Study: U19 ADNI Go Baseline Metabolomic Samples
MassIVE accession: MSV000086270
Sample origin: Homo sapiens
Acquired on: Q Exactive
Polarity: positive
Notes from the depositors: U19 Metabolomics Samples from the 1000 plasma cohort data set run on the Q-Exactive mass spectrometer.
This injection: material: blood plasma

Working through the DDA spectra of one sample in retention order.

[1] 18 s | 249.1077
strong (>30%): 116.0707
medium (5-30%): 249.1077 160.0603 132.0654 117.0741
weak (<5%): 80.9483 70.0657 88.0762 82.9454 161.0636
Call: C9H17N2O6+; most likely C9H16N2O6 as [M+H]+. No structure assigned. Class: Carboxylic acids and derivatives.
Annotated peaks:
116.0707 C5H10NO2+
132.0654 C5H10NO3+
160.0603 C6H10NO4+ (C3H7NO2 lost)
249.1077 C9H17N2O6+ (precursor)
Ranked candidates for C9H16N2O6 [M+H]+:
2-[2-[bis(carboxymethyl)amino]ethyl-methylamino]acetic acid, CN(CCN(CC(=O)O)CC(=O)O)CC(=O)O: 0.49
CC(NCCN(CC(=O)O)CC(=O)O)C(=O)O (in silico): 0.06
not listed: 0.45

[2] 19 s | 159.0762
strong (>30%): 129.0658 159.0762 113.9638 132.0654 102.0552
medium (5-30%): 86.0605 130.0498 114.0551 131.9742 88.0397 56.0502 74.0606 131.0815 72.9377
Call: The ion is C6H11N2O3+.
Annotated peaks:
56.0502 C3H6N+
74.0606 C3H8NO+ (C3H3NO2 lost)
86.0605 C4H8NO+ (C2H3NO2 lost)
88.0397 C3H6NO2+ (C3H5NO lost)
102.0552 C4H8NO2+ (C2H3NO lost)
114.0551 C5H8NO2+ (CH3NO lost)
129.0658 C5H9N2O2+ (CH2O lost)
130.0498 C5H8NO3+ (CH3N lost)
131.0815 C5H11N2O2+ (CO lost)
132.0654 C5H10NO3+ (HCN lost)
159.0762 C6H11N2O3+ (precursor)

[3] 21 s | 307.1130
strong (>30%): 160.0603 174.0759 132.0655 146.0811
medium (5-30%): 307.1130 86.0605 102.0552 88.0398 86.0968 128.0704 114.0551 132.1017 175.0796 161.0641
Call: C11H19N2O8+; most likely C11H18N2O8 as [M+H]+. No structure assigned. Class: Carboxylic acids and derivatives.
Annotated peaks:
86.0605 C4H8NO+
86.0968 C5H12N+
88.0398 C3H6NO2+
102.0552 C4H8NO2+
114.0551 C5H8NO2+
128.0704 C6H10NO2+
132.0655 C5H10NO3+
132.1017 C6H14NO2+
146.0811 C6H12NO3+
160.0603 C6H10NO4+
174.0759 C7H12NO4+
307.1130 C11H19N2O8+ (precursor)
Ranked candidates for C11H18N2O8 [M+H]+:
CC(C(=O)O)N(CCN(CC(=O)O)CC(=O)O)CC(=O)O: 0.14
COC(=O)CN(CCN(CC(=O)O)CC(=O)O)CC(=O)O (in silico): 0.04
CC(CN(CC(=O)O)CC(=O)O)N(CC(=O)O)CC(=O)O: 0.03
not listed: 0.79
